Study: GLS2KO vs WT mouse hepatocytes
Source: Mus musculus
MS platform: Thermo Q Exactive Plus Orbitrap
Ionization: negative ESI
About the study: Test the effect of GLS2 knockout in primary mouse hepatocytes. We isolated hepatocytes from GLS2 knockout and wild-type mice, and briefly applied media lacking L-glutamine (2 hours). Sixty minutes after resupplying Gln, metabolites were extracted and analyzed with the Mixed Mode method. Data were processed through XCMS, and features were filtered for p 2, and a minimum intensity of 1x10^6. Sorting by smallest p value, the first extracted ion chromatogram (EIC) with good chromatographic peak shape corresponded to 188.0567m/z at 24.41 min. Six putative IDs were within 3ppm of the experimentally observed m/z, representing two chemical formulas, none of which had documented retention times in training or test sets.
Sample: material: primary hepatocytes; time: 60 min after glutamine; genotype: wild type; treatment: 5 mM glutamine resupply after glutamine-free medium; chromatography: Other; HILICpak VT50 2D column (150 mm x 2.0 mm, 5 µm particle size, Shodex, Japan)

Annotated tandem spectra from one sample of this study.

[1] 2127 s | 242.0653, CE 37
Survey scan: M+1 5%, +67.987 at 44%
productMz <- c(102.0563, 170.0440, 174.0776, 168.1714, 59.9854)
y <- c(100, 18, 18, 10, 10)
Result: C8H13NNaO6-; most likely C7H13NO4 as [M-H+HCOONa]-. No structure assigned. Likely class: Carboxylic acids and derivatives. Another ion of the same compound would help confirm this.
Peak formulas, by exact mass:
- 102.0563 C4H8NO2- (C4H5NaO4 lost)
- 170.0440 C5H9NNaO4- (C3H4O2 lost)
- 174.0776 C7H12NO4- (CHNaO2 lost)

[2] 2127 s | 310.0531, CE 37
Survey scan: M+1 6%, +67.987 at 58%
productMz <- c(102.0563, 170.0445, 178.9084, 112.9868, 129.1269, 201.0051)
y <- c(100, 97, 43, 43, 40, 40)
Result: No annotation.

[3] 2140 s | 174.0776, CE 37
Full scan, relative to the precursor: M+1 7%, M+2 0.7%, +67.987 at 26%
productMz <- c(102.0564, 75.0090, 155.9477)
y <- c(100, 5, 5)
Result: C7H12NO4-; most likely C7H13NO4 as [M-H]-. No structure assigned. Likely class: Carboxylic acids and derivatives.
Peak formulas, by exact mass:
- 75.0090 C2H3O3- (C5H9NO lost)
- 102.0564 C4H8NO2- (C3H4O2 lost)

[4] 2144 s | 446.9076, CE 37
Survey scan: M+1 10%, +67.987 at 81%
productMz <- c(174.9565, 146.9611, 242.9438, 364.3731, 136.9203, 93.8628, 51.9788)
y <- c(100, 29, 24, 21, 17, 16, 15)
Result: Unknown.

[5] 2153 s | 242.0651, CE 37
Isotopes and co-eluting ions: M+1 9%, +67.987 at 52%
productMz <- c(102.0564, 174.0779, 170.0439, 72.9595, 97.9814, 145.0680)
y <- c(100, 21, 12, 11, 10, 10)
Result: C8H13NNaO6-; most likely C7H13NO4 as [M-H+HCOONa]-. No structure assigned. Likely class: Carboxylic acids and derivatives. Another ion of the same compound would help confirm this.
Peak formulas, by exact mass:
- 102.0564 C4H8NO2- (C4H5NaO4 lost)
- 170.0439 C5H9NNaO4- (C3H4O2 lost)
- 174.0779 C7H12NO4- (CHNaO2 lost)

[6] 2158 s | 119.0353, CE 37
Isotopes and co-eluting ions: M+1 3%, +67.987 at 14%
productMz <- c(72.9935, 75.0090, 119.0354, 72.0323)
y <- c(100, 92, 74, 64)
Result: The ion is C4H7O4-.
Peak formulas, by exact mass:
- 72.9935 C2HO3- (C2H6O lost)
- 75.0090 C2H3O3- (C2H4O lost)
- 119.0354 C4H7O4- (precursor)

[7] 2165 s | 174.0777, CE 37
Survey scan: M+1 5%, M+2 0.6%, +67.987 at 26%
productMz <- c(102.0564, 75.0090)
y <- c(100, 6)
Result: C7H12NO4-; most likely C7H13NO4 as [M-H]-. No structure assigned. Likely class: Carboxylic acids and derivatives.
Peak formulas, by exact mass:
- 75.0090 C2H3O3- (C5H9NO lost)
- 102.0564 C4H8NO2- (C3H4O2 lost)

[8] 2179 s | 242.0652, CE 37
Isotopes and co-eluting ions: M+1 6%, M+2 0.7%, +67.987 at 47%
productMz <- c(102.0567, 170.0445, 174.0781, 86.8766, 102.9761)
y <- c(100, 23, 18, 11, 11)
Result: C8H13NNaO6-; most likely C7H13NO4 as [M-H+HCOONa]-. No structure assigned. Likely class: Carboxylic acids and derivatives. Another ion of the same compound would help confirm this.
Peak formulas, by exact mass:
- 102.0567 C4H8NO2- (C4H5NaO4 lost)
- 170.0445 C5H9NNaO4- (C3H4O2 lost)
- 174.0781 C7H12NO4- (CHNaO2 lost)

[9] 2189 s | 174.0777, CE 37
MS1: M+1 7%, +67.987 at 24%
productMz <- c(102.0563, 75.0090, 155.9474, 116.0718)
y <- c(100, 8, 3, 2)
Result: C7H12NO4-; most likely C7H13NO4 as [M-H]-. No structure assigned. Likely class: Carboxylic acids and derivatives.
Peak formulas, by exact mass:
- 75.0090 C2H3O3- (C5H9NO lost)
- 102.0563 C4H8NO2- (C3H4O2 lost)

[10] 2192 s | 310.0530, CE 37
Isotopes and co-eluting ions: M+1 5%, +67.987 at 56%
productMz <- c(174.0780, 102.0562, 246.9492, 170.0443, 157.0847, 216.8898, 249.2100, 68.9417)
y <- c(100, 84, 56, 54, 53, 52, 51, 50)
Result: Not annotated.

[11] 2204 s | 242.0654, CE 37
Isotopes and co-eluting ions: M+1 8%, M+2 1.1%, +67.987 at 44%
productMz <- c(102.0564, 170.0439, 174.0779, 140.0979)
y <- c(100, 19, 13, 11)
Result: C8H13NNaO6-; most likely C7H13NO4 as [M-H+HCOONa]-. No structure assigned. Likely class: Carboxylic acids and derivatives. Another ion of the same compound would help confirm this.
Peak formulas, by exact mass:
- 102.0564 C4H8NO2- (C4H5NaO4 lost)
- 170.0439 C5H9NNaO4- (C3H4O2 lost)
- 174.0779 C7H12NO4- (CHNaO2 lost)

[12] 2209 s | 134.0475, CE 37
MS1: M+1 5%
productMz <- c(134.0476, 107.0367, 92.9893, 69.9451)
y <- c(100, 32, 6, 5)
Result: C5H4N5-; most likely C5H5N5 as [M-H]-. No structure assigned.
Possible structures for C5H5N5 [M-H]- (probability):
- Adenine, Nc1nc[nH]c2ncnc1-2: 0.48
- something else: 0.52
Peak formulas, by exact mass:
- 107.0367 C4H3N4- (HCN lost)
- 134.0476 C5H4N5- (precursor)

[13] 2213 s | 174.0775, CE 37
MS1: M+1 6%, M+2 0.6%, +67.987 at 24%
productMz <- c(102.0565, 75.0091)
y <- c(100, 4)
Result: C7H12NO4-; most likely C7H13NO4 as [M-H]-. No structure assigned.
Peak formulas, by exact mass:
- 102.0565 C4H8NO2- (C3H4O2 lost)

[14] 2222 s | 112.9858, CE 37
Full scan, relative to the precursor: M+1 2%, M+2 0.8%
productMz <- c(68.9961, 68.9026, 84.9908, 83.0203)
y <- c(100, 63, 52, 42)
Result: C2F3O2-; most likely C2HF3O2 as [M-H]-. No structure assigned. Likely class: Carboxylic acids and derivatives.
Possible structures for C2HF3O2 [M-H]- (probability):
- Trifluoroacetic acid, O=C(O)C(F)(F)F: 0.41
- 2,2-difluoro-2-hydroxyacetyl fluoride, O=C(F)C(O)(F)F: 0.16
- fluoro 2,2-difluoroacetate, O=C(OF)C(F)F: 0.04
- something else: 0.39
Peak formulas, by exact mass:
- 68.9961 CF3- (CO2 lost)
- 84.9908 CF3O- (CO lost)

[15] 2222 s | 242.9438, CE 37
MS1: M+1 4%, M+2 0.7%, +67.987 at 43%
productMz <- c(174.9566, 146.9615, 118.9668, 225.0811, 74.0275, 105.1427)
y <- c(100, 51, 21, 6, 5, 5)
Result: Unassigned.

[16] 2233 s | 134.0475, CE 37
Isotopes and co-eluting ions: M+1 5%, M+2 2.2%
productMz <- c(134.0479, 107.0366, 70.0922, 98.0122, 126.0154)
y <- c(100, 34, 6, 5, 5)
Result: C5H4N5-; most likely C5H5N5 as [M-H]-. No structure assigned.
Possible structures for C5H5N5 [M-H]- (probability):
- Adenine, Nc1nc[nH]c2ncnc1-2: 0.48
- 1H-Pyrazolo[3,4-d]pyrimidin-4-amine, Nc1ncnc2[nH]ncc12: 0.03
- something else: 0.49
Peak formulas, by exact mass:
- 107.0366 C4H3N4- (HCN lost)
- 134.0479 C5H4N5- (precursor)

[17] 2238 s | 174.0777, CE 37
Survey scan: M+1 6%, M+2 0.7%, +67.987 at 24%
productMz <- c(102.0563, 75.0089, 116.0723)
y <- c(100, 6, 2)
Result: C7H12NO4-; most likely C7H13NO4 as [M-H]-. No structure assigned.
Peak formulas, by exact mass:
- 75.0089 C2H3O3- (C5H9NO lost)
- 102.0563 C4H8NO2- (C3H4O2 lost)

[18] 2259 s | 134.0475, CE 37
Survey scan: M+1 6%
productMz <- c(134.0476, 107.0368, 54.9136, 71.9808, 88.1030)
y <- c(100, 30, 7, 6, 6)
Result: C5H4N5-; most likely C5H5N5 as [M-H]-. No structure assigned.
Possible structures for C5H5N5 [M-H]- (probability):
- Adenine, Nc1nc[nH]c2ncnc1-2: 0.48
- 1H-Pyrazolo[3,4-d]pyrimidin-4-amine, Nc1ncnc2[nH]ncc12: 0.04
- something else: 0.48
Peak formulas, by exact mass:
- 107.0368 C4H3N4- (HCN lost)
- 134.0476 C5H4N5- (precursor)

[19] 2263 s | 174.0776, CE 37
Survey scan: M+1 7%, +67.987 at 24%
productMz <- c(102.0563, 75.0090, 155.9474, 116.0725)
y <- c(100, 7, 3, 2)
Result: C7H12NO4-; most likely C7H13NO4 as [M-H]-. No structure assigned.
Peak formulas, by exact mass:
- 75.0090 C2H3O3- (C5H9NO lost)
- 102.0563 C4H8NO2- (C3H4O2 lost)

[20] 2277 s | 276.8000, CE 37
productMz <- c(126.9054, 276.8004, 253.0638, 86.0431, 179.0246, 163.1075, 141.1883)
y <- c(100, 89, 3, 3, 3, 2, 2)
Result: No confident match or formula.

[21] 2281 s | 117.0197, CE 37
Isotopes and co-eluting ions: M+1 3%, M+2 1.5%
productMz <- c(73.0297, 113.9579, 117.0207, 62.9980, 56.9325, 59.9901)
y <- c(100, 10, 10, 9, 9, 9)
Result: C4H5O4-; most likely C4H6O4 as [M-H]-. No structure assigned.
Possible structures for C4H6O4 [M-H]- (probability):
- Succinic acid, O=C(O)CCC(=O)O: 0.36
- Methylmalonic acid, CC(C(=O)O)C(=O)O: 0.05
- something else: 0.59
Peak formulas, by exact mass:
- 73.0297 C3H5O2- (CO2 lost)
- 117.0207 C4H5O4- (precursor)

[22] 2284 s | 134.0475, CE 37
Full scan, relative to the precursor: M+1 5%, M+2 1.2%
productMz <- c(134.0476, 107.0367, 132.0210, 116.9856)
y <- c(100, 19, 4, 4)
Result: C5H4N5-; most likely C5H5N5 as [M-H]-. No structure assigned.
Possible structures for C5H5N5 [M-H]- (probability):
- Adenine, Nc1nc[nH]c2ncnc1-2: 0.48
- 1H-Pyrazolo[3,4-d]pyrimidin-4-amine, Nc1ncnc2[nH]ncc12: 0.03
- something else: 0.49
Peak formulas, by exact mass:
- 107.0367 C4H3N4- (HCN lost)
- 134.0476 C5H4N5- (precursor)

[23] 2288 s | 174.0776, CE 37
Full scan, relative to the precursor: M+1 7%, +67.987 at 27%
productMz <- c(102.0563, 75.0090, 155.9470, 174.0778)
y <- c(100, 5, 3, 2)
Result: C7H12NO4-; most likely C7H13NO4 as [M-H]-. No structure assigned. Likely class: Carboxylic acids and derivatives.
Peak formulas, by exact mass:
- 75.0090 C2H3O3- (C5H9NO lost)
- 102.0563 C4H8NO2- (C3H4O2 lost)
- 174.0778 C7H12NO4- (precursor)

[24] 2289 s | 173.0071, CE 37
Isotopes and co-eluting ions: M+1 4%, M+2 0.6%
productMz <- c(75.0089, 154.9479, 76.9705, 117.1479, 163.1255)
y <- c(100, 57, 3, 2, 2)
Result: No annotation.

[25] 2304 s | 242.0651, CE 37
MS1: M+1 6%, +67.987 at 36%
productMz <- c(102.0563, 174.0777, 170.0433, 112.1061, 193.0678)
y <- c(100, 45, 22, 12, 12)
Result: C8H13NNaO6-; most likely C7H13NO4 as [M-H+HCOONa]-. No structure assigned. Another ion of the same compound would help confirm this.
Peak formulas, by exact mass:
- 102.0563 C4H8NO2- (C4H5NaO4 lost)
- 170.0433 C5H9NNaO4- (C3H4O2 lost)
- 174.0777 C7H12NO4- (CHNaO2 lost)
